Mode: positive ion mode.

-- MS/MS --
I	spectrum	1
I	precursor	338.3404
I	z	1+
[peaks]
m/z:69.0693 I:9 id:C5H9+;
m/z:81.0694 I:8 id:C6H9+;
m/z:83.0850 I:16 id:C6H11+;
m/z:93.0697 I:6 id:C7H9+;
m/z:95.0850 I:10 id:C7H11+;
m/z:97.1007 I:14 id:C7H13+;
m/z:100.0754 I:8 id:C5H10NO+;
m/z:107.0850 I:6 id:C8H11+;
m/z:114.0909 I:6 id:C6H12NO+;
m/z:121.1009 I:6 id:C9H13+;
m/z:135.1160 I:6 id:C10H15+;
m/z:303.3048 I:8 id:C22H39+ loss of H2O + NH3;
m/z:321.3151 I:21 id:C22H41O+ loss of NH3;
m/z:338.3412 I:100 id:precursor
Assignment: Level 3: C22H43NO | [M+H]+ | FA 22:1 amide or isomer. Belongs to fatty acid amide. Retention time: 20.4 min.

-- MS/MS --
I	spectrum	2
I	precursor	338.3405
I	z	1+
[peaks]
m/z:69.0694 I:7;
m/z:81.0696 I:7 id:C6H9+;
m/z:83.0852 I:17 id:C6H11+;
m/z:86.0598 I:5 id:C4H8NO+;
m/z:95.0852 I:11 id:C7H11+;
m/z:97.1009 I:14 id:C7H13+;
m/z:100.0756 I:8 id:C5H10NO+;
m/z:109.1009 I:5 id:C8H13+;
m/z:114.0912 I:8 id:C6H12NO+;
m/z:135.1167 I:6 id:C10H15+;
m/z:149.1316 I:3 id:C11H17+;
m/z:303.3042 I:7 id:C22H39+ loss of H2O + NH3;
m/z:321.3149 I:19 id:C22H41O+ loss of NH3;
m/z:338.3415 I:100 id:precursor
Assignment: Level 3: C22H43NO | [M+H]+ | FA 22:1 amide or isomer. Double-bond position and branching are not determined. Class: fatty acid amide. Retention time: 20.4 min.

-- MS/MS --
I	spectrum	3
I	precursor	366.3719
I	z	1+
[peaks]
m/z:83.0851 I:15 id:C6H11+;
m/z:95.0853 I:5 id:C7H11+;
m/z:97.1005 I:13 id:C7H13+;
m/z:109.1005 I:7 id:C8H13+;
m/z:121.1007 I:6 id:C9H13+;
m/z:135.1169 I:5 id:C10H15+;
m/z:349.3469 I:21 id:C24H45O+ loss of NH3;
m/z:366.3720 I:100 id:precursor
Assignment: Ion formula C24H48NO+; adduct and structure open. Retention time: 20.4 min.

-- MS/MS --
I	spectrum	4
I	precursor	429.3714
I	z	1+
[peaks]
m/z:81.0699 I:5 id:C6H9+;
m/z:95.0858 I:5 id:C7H11+;
m/z:109.0999 I:4 id:C8H13+;
m/z:135.0798 I:7 id:C9H11O+;
m/z:137.0955 I:8 id:C9H13O+;
m/z:149.0959 I:14 id:C10H13O+;
m/z:159.1170 I:4;
m/z:163.1115 I:18 id:C11H15O+;
m/z:165.0906 I:100 id:C10H13O2+;
m/z:175.1109 I:6 id:C12H15O+;
m/z:177.0907 I:21 id:C11H13O2+;
m/z:191.1065 I:15 id:C12H15O2+;
m/z:205.1225 I:12 id:C13H17O2+;
m/z:429.3729 I:80 id:precursor
Assignment: Ion formula C29H49O2+; adduct and structure open. Likely class: Prenol lipids. Retention time: 20.5 min.
Candidates for C29H48O2 [M+H]+, with the chance of each: Cc1c(C)c2c(c(C)c1O)CCC(C)(C=CCC(C)CCCC(C)CCCC(C)C)O2: 26%; other: 74%

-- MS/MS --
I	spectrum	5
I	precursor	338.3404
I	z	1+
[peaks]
m/z:69.0696 I:9 id:C5H9+;
m/z:81.0695 I:8 id:C6H9+;
m/z:83.0849 I:19 id:C6H11+;
m/z:86.0596 I:4;
m/z:93.0693 I:6 id:C7H9+;
m/z:95.0852 I:11 id:C7H11+;
m/z:97.1009 I:16 id:C7H13+;
m/z:100.0755 I:8 id:C5H10NO+;
m/z:109.1005 I:6 id:C8H13+;
m/z:114.0910 I:8 id:C6H12NO+;
m/z:135.1166 I:6 id:C10H15+;
m/z:303.3049 I:8 id:C22H39+ loss of H2O + NH3;
m/z:321.3147 I:19 id:C22H41O+ loss of NH3;
m/z:338.3411 I:100 id:precursor
Assignment: Tentative: FA 22:1 amide (C22H43NO, [M+H]+). Retention time: 20.6 min.

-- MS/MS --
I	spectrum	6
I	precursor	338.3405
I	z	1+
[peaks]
m/z:69.0695 I:7 id:C5H9+;
m/z:81.0693 I:8 id:C6H9+;
m/z:83.0849 I:19 id:C6H11+;
m/z:86.0594 I:4;
m/z:95.0848 I:11 id:C7H11+;
m/z:97.1005 I:16 id:C7H13+;
m/z:100.0753 I:7 id:C5H10NO+;
m/z:109.1007 I:6 id:C8H13+;
m/z:114.0910 I:6 id:C6H12NO+;
m/z:135.1159 I:6 id:C10H15+;
m/z:149.1323 I:4 id:C11H17+;
m/z:303.3041 I:7 id:C22H39+ loss of H2O + NH3;
m/z:321.3148 I:19 id:C22H41O+ loss of NH3;
m/z:338.3412 I:100 id:precursor
Assignment: [M+H]+ of C22H43NO. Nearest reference: FA 22:1 amide; the fit is partial. Retention time: 20.6 min.

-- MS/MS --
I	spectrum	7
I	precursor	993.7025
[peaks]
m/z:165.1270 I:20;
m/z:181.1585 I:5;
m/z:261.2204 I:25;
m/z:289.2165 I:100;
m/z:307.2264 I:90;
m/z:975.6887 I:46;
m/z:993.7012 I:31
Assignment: No confident match or formula. Retention time: 20.7 min.

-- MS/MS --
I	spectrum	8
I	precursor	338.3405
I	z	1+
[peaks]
m/z:69.0694 I:8 id:C5H9+;
m/z:81.0694 I:7 id:C6H9+;
m/z:83.0850 I:19 id:C6H11+;
m/z:86.0593 I:4 id:C4H8NO+;
m/z:95.0851 I:8 id:C7H11+;
m/z:97.1007 I:14 id:C7H13+;
m/z:100.0752 I:8 id:C5H10NO+;
m/z:107.0851 I:5 id:C8H11+;
m/z:111.0802 I:6 id:C7H11O+;
m/z:114.0907 I:6 id:C6H12NO+;
m/z:135.1164 I:5 id:C10H15+;
m/z:303.3039 I:7 id:C22H39+ loss of H2O + NH3;
m/z:321.3146 I:18 id:C22H41O+ loss of NH3;
m/z:338.3414 I:100 id:precursor
Assignment: Tentative: FA 22:1 amide (C22H43NO, [M+H]+). Belongs to fatty acid amide. Retention time: 20.9 min.

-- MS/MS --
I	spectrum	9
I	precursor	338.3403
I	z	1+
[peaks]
m/z:69.0695 I:7 id:C5H9+;
m/z:81.0695 I:8 id:C6H9+;
m/z:83.0850 I:19 id:C6H11+;
m/z:86.0597 I:4 id:C4H8NO+;
m/z:95.0852 I:11 id:C7H11+;
m/z:97.1008 I:15 id:C7H13+;
m/z:100.0749 I:6 id:C5H10NO+;
m/z:109.1006 I:7 id:C8H13+;
m/z:114.0911 I:6 id:C6H12NO+;
m/z:121.1008 I:6 id:C9H13+;
m/z:135.1162 I:6 id:C10H15+;
m/z:303.3038 I:7 id:C22H39+ loss of H2O + NH3;
m/z:321.3147 I:18 id:C22H41O+ loss of NH3;
m/z:338.3409 I:100 id:precursor
Assignment: [M+H]+ of C22H43NO. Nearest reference: FA 22:1 amide; the fit is partial. (fatty acid amide). Retention time: 20.9 min.

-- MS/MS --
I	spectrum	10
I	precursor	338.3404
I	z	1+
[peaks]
m/z:69.0692 I:8 id:C5H9+;
m/z:81.0695 I:7 id:C6H9+;
m/z:83.0851 I:16 id:C6H11+;
m/z:93.0691 I:7 id:C7H9+;
m/z:95.0851 I:11 id:C7H11+;
m/z:97.1007 I:15 id:C7H13+;
m/z:100.0753 I:8 id:C5H10NO+;
m/z:109.1009 I:6 id:C8H13+;
m/z:114.0909 I:7 id:C6H12NO+;
m/z:121.1008 I:7 id:C9H13+;
m/z:135.1163 I:5 id:C10H15+;
m/z:303.3046 I:8 id:C22H39+ loss of H2O + NH3;
m/z:321.3146 I:19 id:C22H41O+ loss of NH3;
m/z:338.3410 I:100 id:precursor
Assignment: [M+H]+ of C22H43NO. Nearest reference: FA 22:1 amide; the fit is partial. Double-bond position and branching are not determined. Compound class: fatty acid amide. Retention time: 20.9 min.

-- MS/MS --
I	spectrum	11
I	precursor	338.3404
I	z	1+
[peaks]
m/z:69.0693 I:9 id:C5H9+;
m/z:81.0693 I:9 id:C6H9+;
m/z:83.0851 I:18 id:C6H11+;
m/z:85.1010 I:4 id:C6H13+;
m/z:95.0852 I:11 id:C7H11+;
m/z:97.1006 I:15 id:C7H13+;
m/z:100.0754 I:7 id:C5H10NO+;
m/z:107.0849 I:6 id:C8H11+;
m/z:114.0909 I:7 id:C6H12NO+;
m/z:125.0957 I:4 id:C8H13O+;
m/z:135.1167 I:6 id:C10H15+;
m/z:303.3045 I:9 id:C22H39+ loss of H2O + NH3;
m/z:321.3156 I:19 id:C22H41O+ loss of NH3;
m/z:338.3414 I:100 id:precursor
Assignment: [M+H]+ of C22H43NO. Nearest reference: FA 22:1 amide; the fit is partial. Retention time: 21.1 min.

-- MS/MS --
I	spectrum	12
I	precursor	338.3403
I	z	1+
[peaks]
m/z:69.0692 I:9 id:C5H9+;
m/z:81.0692 I:8 id:C6H9+;
m/z:83.0851 I:20 id:C6H11+;
m/z:86.0599 I:4;
m/z:93.0696 I:6 id:C7H9+;
m/z:95.0853 I:11 id:C7H11+;
m/z:97.1010 I:17 id:C7H13+;
m/z:100.0752 I:9 id:C5H10NO+;
m/z:109.1009 I:6 id:C8H13+;
m/z:114.0909 I:7 id:C6H12NO+;
m/z:135.1164 I:6 id:C10H15+;
m/z:303.3045 I:7 id:C22H39+ loss of H2O + NH3;
m/z:321.3149 I:19 id:C22H41O+ loss of NH3;
m/z:338.3412 I:100 id:precursor
Assignment: Level 3: C22H43NO | [M+H]+ | FA 22:1 amide or isomer. Double-bond position and branching are not determined. Compound class: fatty acid amide. Retention time: 21.2 min.

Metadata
Organism or sample type: Symbiodiniaceae
Instrument: impact II
Preparation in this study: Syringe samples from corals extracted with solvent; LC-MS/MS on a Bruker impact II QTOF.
Material: cultured algae
Title: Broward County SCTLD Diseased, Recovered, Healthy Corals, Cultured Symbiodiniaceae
Keywords: Stony Coral Tissue Loss Disease, Montastraea cavernosa, Cultured Symbiodiniaceae, Field Corals, Corals, Broward County
MassIVE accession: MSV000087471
